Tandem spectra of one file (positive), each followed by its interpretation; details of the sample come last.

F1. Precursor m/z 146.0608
Abundant (above 20% of base peak) | 128.0498 [C9H6N+ loss of H2O] 129.0512 146.0610 [C9H8NO+ precursor]
Less abundant (5-20%) | 84.9609 91.0542 [C7H7+ loss of C2HNO] 105.0439 117.0573 [C8H7N+•] 118.0654 [C8H8N+ loss of CO] 130.0447 130.0624 132.0444 [C8H6NO+ loss of CH2]
Low abundance (below 5%) | 75.0234 77.0394 [C6H5+ loss of C3H3NO] 95.0494 102.0452 103.0513 104.0506 144.0465
Assignment: Composition C9H8NO+; not identified further. May be an in-source fragment. Eluted at 150 s.

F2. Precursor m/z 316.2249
Abundant (above 20% of base peak) | 86.0969 [C5H12N+] 105.0337 [C7H5O+] 149.0604 [C9H9O2+ loss of C6H21N3O2] 157.1344 [C8H17N2O+ loss of C7H13NO3]
Less abundant (5-20%) | 87.1011 120.0803 [C8H10N+ loss of C7H20N2O4] 146.0601 [C9H8NO+ loss of C6H22N2O3] 150.0648 158.1541 [C9H20NO+ loss of C6H10N2O3] 188.0714 231.0553 249.0665
Low abundance (below 5%) | 70.0660 [C4H8N+] 84.0819 [C5H10N+] 106.0378 116.0712 129.1028 [C6H13N2O+ loss of C9H17NO3] 140.1436 156.0820 [C11H10N+ loss of C4H20N2O4] 158.1229 159.0917 167.0827 185.1304 213.0440 257.1056 269.1002 279.0815 297.0954
Assignment: C15H30N3O4+; most likely C15H29N3O4 as [M+H]+. No structure assigned. Eluted at 176 s.
Structure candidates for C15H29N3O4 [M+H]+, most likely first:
Ala-Leu-Leu, CC(C)CC(NC(=O)C(CC(C)C)NC(=O)C(C)N)C(=O)O (12%)
Ala-Leu-Ile, CCC(C)C(NC(=O)C(CC(C)C)NC(=O)C(C)N)C(=O)O (5%)
Ala-Ile-Ile, CCC(C)C(NC(=O)C(NC(=O)C(C)N)C(C)CC)C(=O)O (4%)
Ala-Ile-Leu, CCC(C)C(NC(=O)C(C)N)C(=O)NC(CC(C)C)C(=O)O (4%)
other (75%)

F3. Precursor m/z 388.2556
Abundant (above 20% of base peak) | 89.0602 [C4H9O2+] 120.0815 133.0864 [C6H13O3+] 177.1124 [C8H17O4+]
Less abundant (5-20%) | 84.0811 86.0971 87.0444 [C4H7O2+] 110.0712 129.1024 134.0913 136.0776 177.0444 195.0554 230.1410 371.2290 [C16H35O9+ loss of NH3]
Low abundance (below 5%) | 70.0662 90.0610 130.1241 156.0788 159.0339 165.0539 170.0629 187.0904 195.1223 246.1249 279.1134 283.1751 372.2291
Assignment: Composition C16H38NO9+; not identified further. Eluted at 169 s.

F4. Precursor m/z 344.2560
Abundant (above 20% of base peak) | 70.0659 [C4H8N+] 86.0971 [C5H12N+] 105.0335 [C7H5O+] 163.0762 [C10H11O2+ loss of C7H23N3O2] 185.1656 [C10H21N2O+ loss of C7H13NO3] 204.0639 229.1555 [C11H21N2O3+ loss of C6H13NO]
Less abundant (5-20%) | 72.0795 74.0609 [C3H8NO+] 84.0819 [C5H10N+] 87.1007 110.0712 [C5H8N3+] 120.0815 [C8H10N+] 130.0898 132.1003 136.0779 142.1228 [C8H16NO+] 164.0758 183.1517 187.1465 [C9H19N2O2+ loss of C8H15NO2] 199.1824 [C11H23N2O+ loss of C6H11NO3] 213.1612 [C11H21N2O2+ loss of C6H13NO2] 230.1599 231.1702 [C11H23N2O3+ loss of C6H11NO] 233.1518 [C10H21N2O4+ loss of C7H13N] 238.0393 245.1888 [C12H25N2O3+ loss of C5H9NO] 256.0518
Assignment: C17H34N3O4+; most likely C17H33N3O4 as [M+H]+. No structure assigned. Eluted at 188 s.

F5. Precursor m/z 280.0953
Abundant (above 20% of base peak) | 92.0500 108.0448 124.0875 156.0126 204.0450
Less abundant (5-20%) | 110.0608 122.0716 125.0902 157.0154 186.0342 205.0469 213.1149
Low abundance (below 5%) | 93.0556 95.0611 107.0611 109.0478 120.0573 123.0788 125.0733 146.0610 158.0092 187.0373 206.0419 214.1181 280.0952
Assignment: No annotation. Eluted at 155 s.

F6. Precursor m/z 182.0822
Abundant (above 20% of base peak) | 136.0762 [C8H10NO+ loss of CH2O2] 174.9860
Less abundant (5-20%) | 91.0558 [C7H7+ loss of C2H5NO3] 93.0715 [C7H9+ loss of C2H3NO3] 95.0461 105.0459 108.0806 [C7H10N+ loss of C2H2O3] 120.0823 [C8H10N+ loss of CH2O3] 122.0611 [C7H8NO+ loss of C2H4O2] 156.9746 158.9737 176.9820
Low abundance (below 5%) | 123.0825 133.0672 136.0494 150.0675
Assignment: C9H12NO3+; most likely C9H11NO3 as [M+H]+. No structure assigned. Eluted at 207 s.

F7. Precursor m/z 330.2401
Abundant (above 20% of base peak) | 72.0822 [C4H10N+] 86.0970 [C5H12N+] 105.0336 [C7H5O+] 110.0698 120.0814 [C8H10N+] 149.0609 [C9H9O2+ loss of C7H23N3O2] 185.1657 [C10H21N2O+ loss of C6H11NO3]
Less abundant (5-20%) | 70.0657 [C4H8N+] 84.0806 [C5H10N+] 118.0884 129.1021 [C6H13N2O+] 136.0647 146.0615 [C9H8NO+ loss of C7H24N2O3] 159.0337 159.0924 [C10H11N2+ loss of C6H21NO4] 171.0657 [C8H11O4+ loss of C8H21N3] 171.1488 173.1304 [C8H17N2O2+ loss of C8H15NO2] 177.0439 188.0690 [C6H10N3O4+ loss of C10H22] 195.0566 203.0575 217.1606 [C15H21O+ loss of CH11N3O3] 228.1001 231.1714 [C11H23N2O3+ loss of C5H9NO] 241.1333 268.1952 328.1591
Assignment: C16H32N3O4+; most likely C16H31N3O4 as [M+H]+. No structure assigned. Eluted at 168 s.
Structure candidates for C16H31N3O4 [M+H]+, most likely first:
Leu-Val-Val, CC(C)CC(N)C(=O)NC(C(=O)NC(C(=O)O)C(C)C)C(C)C (7%)
Ile-Val-Val, CCC(C)C(N)C(=O)NC(C(=O)NC(C(=O)O)C(C)C)C(C)C (5%)
Val-Leu-Val, CC(C)CC(NC(=O)C(N)C(C)C)C(=O)NC(C(=O)O)C(C)C (5%)
other (83%)

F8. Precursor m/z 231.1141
Abundant (above 20% of base peak) | 143.0733 [C10H9N+•] 158.0976 [C11H12N+ loss of C2H3NO2] 168.0814 [C12H10N+ loss of CH5NO2]
Less abundant (5-20%) | 84.0825 118.0667 [C8H8N+ loss of C5H7NO2] 130.0658 [C9H8N+ indolylmethyl (quinolinium)] 144.0801 146.0616 [C9H8NO+ loss of C4H7NO] 154.0650 [C11H8N+ loss of C2H7NO2] 156.0815 [C11H10N+ loss of C2H5NO2] 157.0899 [C11H11N+•] 159.1006 169.0856 170.0978 [C12H12N+ loss of CH3NO2] 183.0931
Low abundance (below 5%) | 105.0348 105.0701 115.0557 120.0817 131.0715 167.0729 170.0601 172.0757 188.0724 [C11H10NO2+ loss of C2H5N] 196.0762 [C13H10NO+ loss of H2O + NH3] 214.0862 [C13H12NO2+ loss of NH3] 215.0209 231.1119 [C13H15N2O2+ precursor]
Assignment: Putatively Tetrahydroharman-3-carboxylic acid (C13H14N2O2, [M+H]+): C(=O)(O)C1Cc2c([nH]c3ccccc23)C(C)N1. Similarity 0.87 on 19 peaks. Eluted at 145 s.

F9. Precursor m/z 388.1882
Abundant (above 20% of base peak) | 70.0659 [C4H8N+] 133.0663 [C9H9O+] 191.0709 [C11H11O3+ loss of C9H15N3O2] 212.1290 [C11H18NO3+ loss of C9H8N2O2] 365.1396 388.1888 [C20H26N3O5+ precursor]
Less abundant (5-20%) | 84.0829 86.0964 [C5H12N+] 107.0488 112.0881 [C5H10N3+] 120.0808 [C8H10N+] 134.0693 137.0675 159.0919 [C10H11N2+] 163.0762 [C10H11O2+] 180.1038 [C10H14NO2+] 192.0731 231.0939 233.0910 258.0677 274.1683 311.1302 [C19H19O4+ loss of CH7N3O] 353.1489 [C20H21N2O4+ loss of H2O + NH3] 366.1463 370.1796 [C20H24N3O4+ loss of H2O] 371.1596 [C20H23N2O5+ loss of NH3] 386.2205
Low abundance (below 5%) | 179.0742
Assignment: C20H26N3O5+; most likely C20H25N3O5 as [M+H]+. No structure assigned. Eluted at 215 s.

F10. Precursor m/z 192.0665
Abundant (above 20% of base peak) | 128.0502 [C9H6N+ loss of CH2O2 + H2O] 146.0608 [C9H8NO+ loss of CH2O2]
Less abundant (5-20%) | 132.0451 [C8H6NO+ loss of C2H4O2] 147.0639
Low abundance (below 5%) | 118.0654 [C8H8N+ loss of C2H2O3] 129.0502
Assignment: C10H9NO3, seen as [M+H]+. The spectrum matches (2-oxo-2,3-dihydro-1H-indol-3-yl)acetic acid, O=C(O)CC1C(O)=Nc2ccccc21 (MSI level 2). Could also be 2-oxo-1,2,3,4-tetrahydroquinoline-4-carboxylic acid (O=C1CC(C(=O)O)c2ccccc2N1). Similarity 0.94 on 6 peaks. Eluted at 150 s.

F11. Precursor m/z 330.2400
Abundant (above 20% of base peak) | 70.0658 [C4H8N+] 72.0817 [C4H10N+] 86.0968 [C5H12N+] 149.0604 [C9H9O2+ loss of C7H23N3O2] 185.1666 [C10H21N2O+ loss of C6H11NO3] 215.1404 [C10H19N2O3+ loss of C6H13NO] 268.1920 [C15H26NO3+ loss of CH6N2O]
Less abundant (5-20%) | 84.0823 [C5H10N+] 105.0329 [C5H3N3+•] 110.0720 [C5H8N3+] 118.0838 120.0827 129.1026 [C6H13N2O+] 130.0877 [C6H12NO2+] 130.1053 130.1236 [C7H16NO+] 136.0746 150.0628 197.0945 203.0605 213.1586 217.1569 [C10H21N2O3+ loss of C6H11NO] 231.1721 [C11H23N2O3+ loss of C5H9NO] 233.1340 265.0917 313.1309 328.1566 328.2149
Assignment: C16H32N3O4+; most likely C16H31N3O4 as [M+H]+. No structure assigned. Eluted at 166 s.
Structure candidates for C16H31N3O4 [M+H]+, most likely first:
Leu-Val-Val, CC(C)CC(N)C(=O)NC(C(=O)NC(C(=O)O)C(C)C)C(C)C (7%)
Ile-Val-Val, CCC(C)C(N)C(=O)NC(C(=O)NC(C(=O)O)C(C)C)C(C)C (5%)
Val-Leu-Val, CC(C)CC(NC(=O)C(N)C(C)C)C(=O)NC(C(=O)O)C(C)C (5%)
other (83%)

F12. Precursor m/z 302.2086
Abundant (above 20% of base peak) | 86.0969 [C5H12N+] 143.1188 [C7H15N2O+ loss of C7H13NO3] 231.0558 249.0661
Less abundant (5-20%) | 110.0723 [C5H8N3+ loss of C9H20O4] 123.1179 [C9H15+ loss of C5H13N3O4] 132.1018 [C6H14NO2+ loss of C8H14N2O2] 144.1223 213.0443
Low abundance (below 5%) | 69.0702 75.0560 84.0807 87.1007 102.0911 [C5H12NO+] 119.0863 130.0869 136.0799 145.0508 171.1141 175.0296 193.0409 195.0346 202.1058 219.0642 232.0571 239.0984 243.0819 257.1090
Assignment: C14H28N3O4+; most likely C14H27N3O4 as [M+H]+. No structure assigned. Eluted at 180 s.

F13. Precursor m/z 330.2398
Abundant (above 20% of base peak) | 72.0811 [C4H10N+] 86.0970 [C5H12N+] 149.0607 [C9H9O2+ loss of C7H23N3O2] 171.1501 [C9H19N2O+ loss of C7H13NO3] 173.1298 [C8H17N2O2+ loss of C8H15NO2] 185.1661 [C10H21N2O+ loss of C6H11NO3]
Less abundant (5-20%) | 84.0811 [C5H10N+] 105.0340 [C7H5O+] 110.0706 116.1085 [C6H14NO+] 120.0800 123.0434 128.1072 [C7H14NO+] 129.1036 [C6H13N2O+] 132.1031 [C6H14NO2+ loss of C10H18N2O2] 177.0446 195.0557 199.1458 [C10H19N2O2+ loss of C6H13NO2] 231.1717 [C11H23N2O3+ loss of C5H9NO] 244.0869 288.1127
Low abundance (below 5%) | 70.0648 87.1003 141.0229 172.1540 202.0397 217.1551 220.0514
Assignment: C16H32N3O4+; most likely C16H31N3O4 as [M+H]+. No structure assigned. Eluted at 173 s.
Structure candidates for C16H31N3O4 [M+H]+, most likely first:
Val-Val-Ile, CCC(C)C(NC(=O)C(NC(=O)C(N)C(C)C)C(C)C)C(=O)O (30%)
Val-Val-Leu, CC(C)CC(NC(=O)C(NC(=O)C(N)C(C)C)C(C)C)C(=O)O (9%)
other (61%)

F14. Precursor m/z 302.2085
Abundant (above 20% of base peak) | 72.0815 [C4H10N+] 143.1187 [C7H15N2O+ loss of C7H13NO3]
Less abundant (5-20%) | 84.0826 86.0970 [C5H12N+] 110.0704 120.0832 129.1014 132.1035 [C6H14NO2+ loss of C8H14N2O2] 136.0777 144.1025 [C7H14NO2+ loss of C7H14N2O2] 144.1208 152.0709 [C8H10NO2+ loss of C6H18N2O2] 156.0796 158.1558 [C9H20NO+ loss of C5H8N2O3] 171.1119 195.0936 285.1248
Low abundance (below 5%) | 112.0870 [C5H10N3+ loss of C9H18O4] 116.0709 [C5H10NO2+ loss of C9H18N2O2] 142.0874 150.0570 157.1367 159.0948 196.0946 212.9196 219.0536 227.1163 232.0869
Assignment: C14H28N3O4+; most likely C14H27N3O4 as [M+H]+. No structure assigned. Eluted at 143 s.
Structure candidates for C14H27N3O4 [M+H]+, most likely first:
Ala-Val-Ile, CCC(C)C(NC(=O)C(NC(=O)C(C)N)C(C)C)C(=O)O (16%)
Ala-Val-Leu, CC(C)CC(NC(=O)C(NC(=O)C(C)N)C(C)C)C(=O)O (12%)
other (72%)

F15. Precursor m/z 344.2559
Abundant (above 20% of base peak) | 72.0811 [C4H10N+] 86.0969 [C5H12N+] 185.1650 [C10H21N2O+ loss of C7H13NO3]
Less abundant (5-20%) | 87.1005 105.0341 [C7H5O+] 110.0721 [C5H8N3+] 120.0822 [C8H10N+] 129.1031 [C6H13N2O+] 132.1024 [C6H14NO2+] 163.0771 [C10H11O2+ loss of C7H23N3O2] 173.1292 [C8H17N2O2+ loss of C9H17NO2] 186.1292 [C13H16N+ loss of C4H18N2O4] 199.1825 [C11H23N2O+ loss of C6H11NO3] 213.1610 [C11H21N2O2+ loss of C6H13NO2] 245.1859 [C12H25N2O3+ loss of C5H9NO]
Low abundance (below 5%) | 84.0811 [C5H10N+] 91.0542 [C7H7+] 126.0920 130.0661 [C9H8N+] 143.1191 186.1667 187.1463 200.0946 204.0649 222.0760 227.1787 229.0750 231.1718 [C11H23N2O3+ loss of C6H11NO]
Assignment: C17H34N3O4+; most likely C17H33N3O4 as [M+H]+. No structure assigned. Class: Polypeptides. Eluted at 194 s.

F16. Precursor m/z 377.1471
Abundant (above 20% of base peak) | 243.0889 377.1456 [C17H21N4O6+ precursor]
Less abundant (5-20%) | 120.0814 149.0606 172.0875 [C10H10N3+] 200.0838 [C11H10N3O+ loss of C6H11NO5] 216.0785 [C11H10N3O2+ loss of C6H11NO4] 244.0910
Low abundance (below 5%) | 86.0964 129.1030 136.0767 173.0915 186.1253 190.1011 359.1351 [C17H19N4O5+ loss of H2O]
Assignment: [M+H]+ of C17H20N4O6. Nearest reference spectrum Riboflavin, Cc1cc2nc3c(=O)[nH]c(=O)nc-3n(CC(O)C(O)C(O)CO)c2cc1C; the fit is partial, so an isomer is as likely. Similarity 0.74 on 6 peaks. Eluted at 168 s.

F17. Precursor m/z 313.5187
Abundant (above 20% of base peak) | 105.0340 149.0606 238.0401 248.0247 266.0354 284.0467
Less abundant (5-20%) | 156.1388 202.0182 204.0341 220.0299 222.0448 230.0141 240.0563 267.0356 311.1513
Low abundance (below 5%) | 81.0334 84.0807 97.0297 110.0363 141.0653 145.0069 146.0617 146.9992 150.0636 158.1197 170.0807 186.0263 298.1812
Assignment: Unknown. Eluted at 159 s.

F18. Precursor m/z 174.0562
Abundant (above 20% of base peak) | 128.0499 [C9H6N+ loss of CH2O2] 129.0490 132.0449 [C8H6NO+ loss of C2H2O] 146.0610 [C9H8NO+ loss of CO]
Less abundant (5-20%) | 86.0965 91.0548 [C7H7+ loss of C3HNO2] 104.0493 [C7H6N+ loss of C3H2O2] 105.0450 117.0597 118.0663 [C8H8N+ loss of C2O2] 130.0650 [C9H8N+ loss of CO2] 147.0633
Low abundance (below 5%) | 84.9583 92.0596 95.0501 114.0917 119.0522 133.0524
Assignment: Composition C10H8NO2+; not identified further. Class: Indoles and derivatives. Eluted at 155 s.
Structure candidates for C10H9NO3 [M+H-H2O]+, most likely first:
(2-oxo-2,3-dihydro-1H-indol-3-yl)acetic acid, O=C(O)CC1C(O)=Nc2ccccc21 (30%)
other (70%)

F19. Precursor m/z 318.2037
Abundant (above 20% of base peak) | 86.0968 [C5H12N+] 149.0614 [C9H9O2+ loss of C5H19N3O3] 150.0628 159.1136 [C7H15N2O2+ loss of C7H13NO3] 173.1298 [C8H17N2O2+ loss of C6H11NO3]
Less abundant (5-20%) | 72.0820 [C4H10N+] 84.0798 102.0925 [C5H12NO+] 105.0329 106.0381 110.0714 [C5H8N3+] 111.0565 [C5H7N2O+] 114.0919 [C6H12NO+] 119.0497 [C8H7O+ loss of C6H21N3O4] 120.0793 126.0920 [C7H12NO+ loss of C7H16N2O4] 128.1082 [C7H14NO+ loss of C7H14N2O4] 129.1045 130.0879 [C6H12NO2+ loss of C8H16N2O3] 143.1196 [C7H15N2O+ loss of C7H13NO4] 160.1358 174.1320 203.0917 [C9H15O5+ loss of C5H13N3]
Low abundance (below 5%) | 87.0541 87.0999 148.0598 174.0972 219.1114
Assignment: C14H28N3O5+; most likely C14H27N3O5 as [M+H]+. No structure assigned. Eluted at 147 s.
Structure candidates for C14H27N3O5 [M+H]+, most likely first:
Ser-Val-Ile, CCC(C)C(NC(=O)C(NC(=O)C(N)CO)C(C)C)C(=O)O (9%)
Ser-Leu-Val, CC(C)CC(NC(=O)C(N)CO)C(=O)NC(C(=O)O)C(C)C (6%)
Ser-Ile-Val, CCC(C)C(NC(=O)C(N)CO)C(=O)NC(C(=O)O)C(C)C (4%)
Ser-Val-Leu, CC(C)CC(NC(=O)C(NC(=O)C(N)CO)C(C)C)C(=O)O (4%)
other (77%)

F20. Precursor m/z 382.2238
Abundant (above 20% of base peak) | 135.0454 [C8H7O2+] 152.0713 [C8H10NO2+] 346.2023 [C20H28NO4+ loss of 2 H2O] 364.2134 [C20H30NO5+ loss of H2O]
Less abundant (5-20%) | 93.0692 107.0501 [C7H7O+] 107.0862 [C8H11+] 120.0820 [C8H10N+] 133.1032 134.0606 [C8H8NO+] 135.1195 146.0624 149.1327 [C11H17+] 150.0567 [C8H8NO2+] 153.0759 159.1176 [C12H15+] 162.0564 [C9H8NO2+] 180.1032 [C10H14NO2+] 195.1394 [C12H19O2+ loss of C8H13NO4] 245.0722 328.1928 [C20H26NO3+ loss of 3 H2O] 362.1553 365.2147 380.2493
Low abundance (below 5%) | 95.0863 [C7H11+] 106.0661 [C7H8N+] 177.1284 [C12H17O+] 318.2054
Assignment: C20H32NO6+; most likely C20H31NO6 as [M+H]+. No structure assigned. Eluted at 213 s.
Structure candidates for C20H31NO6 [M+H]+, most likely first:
O=C(O)CCCCCCCCCCC(=O)NCC(O)c1ccc(O)c(O)c1 (in silico) (22%)
other (78%)

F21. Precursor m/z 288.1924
Abundant (above 20% of base peak) | 72.0813 [C4H10N+] 86.0969 [C5H12N+] 129.1027 [C6H13N2O+ loss of C7H13NO3] 143.1188 [C7H15N2O+ loss of C6H11NO3]
Less abundant (5-20%) | 84.0801 [C5H10N+] 110.0715 [C5H8N3+ loss of C8H18O4] 116.0697 130.1069 132.1032 [C6H14NO2+ loss of C7H12N2O2] 158.0997 170.0977 [C12H12N+ loss of CH14N2O4] 186.0939 216.1041 234.9508 286.1449
Low abundance (below 5%) | 120.0802 130.0684 132.0849 144.0799 144.1211 156.0802 157.0991 [C7H13N2O2+ loss of C6H13NO2] 168.0799 182.0983 214.0897 215.1042 219.0547 226.0918
Assignment: C13H26N3O4+; most likely C13H25N3O4 as [M+H]+. No structure assigned. Eluted at 143 s.
Structure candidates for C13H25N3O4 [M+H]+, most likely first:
Gly-Ile-Val, CCC(C)C(NC(=O)CN)C(=O)NC(C(=O)O)C(C)C (7%)
Gly-Val-Ile, CCC(C)C(NC(=O)C(NC(=O)CN)C(C)C)C(=O)O (6%)
other (87%)

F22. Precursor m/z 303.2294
Abundant (above 20% of base peak) | 144.1392 [C8H18NO+ loss of C7H13NO3]
Less abundant (5-20%) | 84.0821 [C5H10N+] 120.0806 [C8H10N+ loss of C7H21NO4] 126.1289 [C8H16N+ loss of C7H15NO4] 132.0812 [C9H10N+ loss of C6H21NO4] 145.1428 159.0344 159.0927 [C10H11N2+ loss of C5H20O4] 177.0442 195.0554
Low abundance (below 5%) | 86.0969 110.0723 116.0710 [C5H10NO2+ loss of C10H21NO2] 129.1022 [C6H13N2O+ loss of C9H18O3] 130.0656 136.0780 142.1233 [C8H16NO+ loss of C7H15NO3] 144.0827 [C10H10N+ loss of C5H21NO4] 144.1051 158.1294 160.0975 170.0615 202.1087 203.1550 254.0675 257.1280 301.1592 301.2264
Assignment: C15H31N2O4+; most likely C15H30N2O4 as [M+H]+. No structure assigned. Class: Carboxylic acids and derivatives. Eluted at 170 s.

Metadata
Sample origin: Homo sapiens
Mass spectrometer: impact
Study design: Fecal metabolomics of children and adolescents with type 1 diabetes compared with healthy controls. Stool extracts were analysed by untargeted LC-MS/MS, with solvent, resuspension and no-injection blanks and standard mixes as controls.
Extract: methanol-water (1:1)
Method: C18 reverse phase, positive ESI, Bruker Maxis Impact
Clinical group: healthy
Material: feces
Title: SEED Grants - - Fecal
